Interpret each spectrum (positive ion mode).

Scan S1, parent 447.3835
95.086; 35 | 97.066; 64 (C6H9O+) | 97.101; 40 | 99.045; 60 (C5H7O2+) | 107.086; 93 (C8H11+) | 109.068; 34 | 109.102; 55 (C8H13+) | 111.081; 39 | 121.102; 35 | 123.042; 60 | 123.081; 70 | 123.115; 45 | 133.102; 38 | 135.081; 491 (C9H11O+) | 135.118; 35 | 137.096; 51 (C9H13O+) | 139.077; 70 (C8H11O2+) | 149.095; 45 | 163.076; 426 (C10H11O2+) | 164.078; 73 | 165.091; 1000 (C10H13O2+) | 166.096; 124 | 169.086; 36 | 175.113; 37 | 177.092; 70 (C11H13O2+) | 181.086; 107 (C10H13O3+) | 191.109; 41 (C12H15O2+) | 205.124; 68 (C13H17O2+) | 209.079; 34 | 237.111; 39 | 429.374; 177 (C29H49O2+ (H2O lost)) | 430.377; 79 | 445.263; 31 | 445.320; 59 | 445.371; 48 | 447.378; 72
ID: Composition C29H51O3+; not identified further. Likely class: Prenol lipids. Estimated probability 1.00. tR 650 s.

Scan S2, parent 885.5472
226.952; 46 | 283.020; 1000 (C6H13NaO9P+) | 284.023; 66 | 285.022; 32 | 341.304; 52 | 603.537; 146 | 604.539; 73 | 625.522; 30 | 627.536; 131 | 628.539; 69 | 885.548; 259 (C45H83NaO13P+ (precursor))
ID: [M+Na]+ of PI 36:2, C45H83O13P. Estimated probability 0.91. tR 789 s.

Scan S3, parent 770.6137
184.074; 199 (C9H12O4+•) | 233.227; 43 (C17H29+) | 245.228; 44 (C18H29+) | 250.254; 107 (C17H32N+) | 262.254; 1000 (C18H32N+) | 263.257; 222 | 280.265; 133 (C18H34NO+) | 328.322; 56 (C20H42NO2+) | 560.542; 66 (C37H70NO2+) | 572.542; 248 (C38H70NO2+) | 573.544; 103 | 574.551; 79 | 590.551; 195 (C38H72NO3+) | 591.552; 74 | 752.604; 96 (C44H82NO8+ (H2O lost)) | 753.603; 47
ID: [M+H]+ of HexCer 38:2;O3, C44H83NO9. Estimated probability 0.98. tR 651 s.

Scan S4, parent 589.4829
81.071; 177 (C6H9+) | 93.071; 164 (C7H9+) | 95.087; 308 (C7H11+) | 97.066; 233 (C6H9O+) | 109.102; 417 (C8H13+) | 121.102; 253 (C9H13+) | 123.042; 513 | 123.080; 201 | 123.118; 332 (C9H15+) | 135.116; 311 | 137.059; 353 | 145.101; 204 (C11H13+) | 147.119; 182 (C11H15+) | 149.134; 252 (C11H17+) | 159.119; 240 (C12H15+) | 163.149; 264 (C12H19+) | 173.133; 224 (C13H17+) | 181.086; 230 | 193.083; 276 | 195.098; 215 | 197.080; 314 | 209.078; 183 | 237.111; 287 | 243.212; 182 (C18H27+) | 255.120; 198 | 261.221; 626 | 311.258; 837 (C19H35O3+) | 313.274; 758 (C19H37O3+) | 329.156; 351 | 335.260; 1000 (C21H35O3+) | 336.265; 233 | 515.447; 177 (C34H59O3+ (C3H6O2 lost)) | 558.019; 218 | 571.472; 524 (C37H63O4+ (H2O lost)) | 587.500; 463 | 589.485; 826 (C37H65O5+ (precursor))
ID: Likely formula C37H64O5 ([M+H]+, ion C37H65O5+). Likely class: Glycerolipids. Estimated probability 0.99. tR 615 s.

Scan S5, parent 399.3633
95.087; 159 (C7H11+) | 97.065; 895 (C6H9O+) | 107.088; 110 | 109.066; 1000 (C7H9O+) | 109.104; 116 | 113.060; 117 | 121.063; 170 | 121.099; 91 | 123.043; 398 | 123.081; 459 | 125.098; 104 (C8H13O+) | 133.101; 100 (C10H13+) | 135.117; 123 (C10H15+) | 137.059; 210 | 137.096; 148 (C9H13O+) | 149.097; 85 (C10H13O+) | 149.134; 144 (C11H17+) | 159.117; 115 (C12H15+) | 161.132; 148 | 163.112; 128 (C11H15O+) | 179.068; 169 | 181.084; 108 | 183.064; 117 | 193.085; 117 | 197.079; 192 | 199.073; 86 | 201.166; 109 (C15H21+) | 209.078; 340 | 211.093; 88 | 237.109; 177 | 255.119; 102 | 255.213; 102 (C19H27+) | 267.123; 175 | 381.351; 183 | 397.181; 96 | 399.362; 517 (C28H47O+ (precursor))
ID: Composition C28H47O+; not identified further. Estimated probability 0.99. tR 653 s.
Chance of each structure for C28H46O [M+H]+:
  CCC(C)CCCC(C)C1CCC2C3CCC4=CC(=O)CCC4(C)C3CCC12C 0.22
  campest-4-en-3-one, CC(C)C(C)CCC(C)C1CCC2C3CCC4=CC(=O)CCC4(C)C3CCC12C 0.09
  CC(C)CCCC(C)C1CCC2C3C(C)CC4=CC(=O)CCC4(C)C3CCC12C 0.05
  CCC(CCCC(C)C)C1CCC2C3CCC4=CC(=O)CCC4(C)C3CCC12C 0.04
  something else 0.60

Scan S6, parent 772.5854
184.074; 1000 (C5H15NO4P+) | 185.077; 81 | 495.294; 38 | 519.296; 38 | 772.584; 65 (C43H83NO8P+ (precursor))
ID: Composition C43H83NO8P+; not identified further. Likely class: Glycerophospholipids. Estimated probability 1.00. tR 616 s.

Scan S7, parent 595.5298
83.087; 81 (C6H11+) | 95.086; 167 (C7H11+) | 97.102; 84 (C7H13+) | 109.102; 177 (C8H13+) | 121.103; 98 (C9H13+) | 123.042; 119 | 123.082; 70 | 123.117; 87 (C9H15+) | 135.118; 114 (C10H15+) | 137.058; 92 | 149.135; 58 | 193.083; 75 | 209.078; 79 | 223.098; 56 | 224.056; 76 | 237.110; 137 | 239.237; 107 (C16H31O+) | 247.244; 73 (C18H31+) | 257.249; 90 (C16H33O2+) | 265.252; 154 | 267.119; 62 | 295.113; 63 | 295.151; 109 | 310.312; 131 | 311.148; 73 | 313.274; 1000 (C19H37O3+) | 314.277; 234 | 323.147; 130 | 329.160; 61 | 339.290; 974 (C21H39O3+) | 340.295; 251 | 341.159; 70 | 341.302; 75 | 351.177; 58 | 577.518; 365 | 578.523; 206
ID: Tentative composition C37H71O5+. tR 651 s.

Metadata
Source given for the study: food metagenome
Mass spectrometer: maXis
Preparation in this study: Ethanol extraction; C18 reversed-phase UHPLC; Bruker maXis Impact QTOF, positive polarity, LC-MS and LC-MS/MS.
Material: food
Extract: ethanol
Food: Green fried plaintain
Method: C18 RP-UHPLC, maXis Impact, positive mode
Setting: Amazon food
Title: UrbanizationGradient Foods
Repository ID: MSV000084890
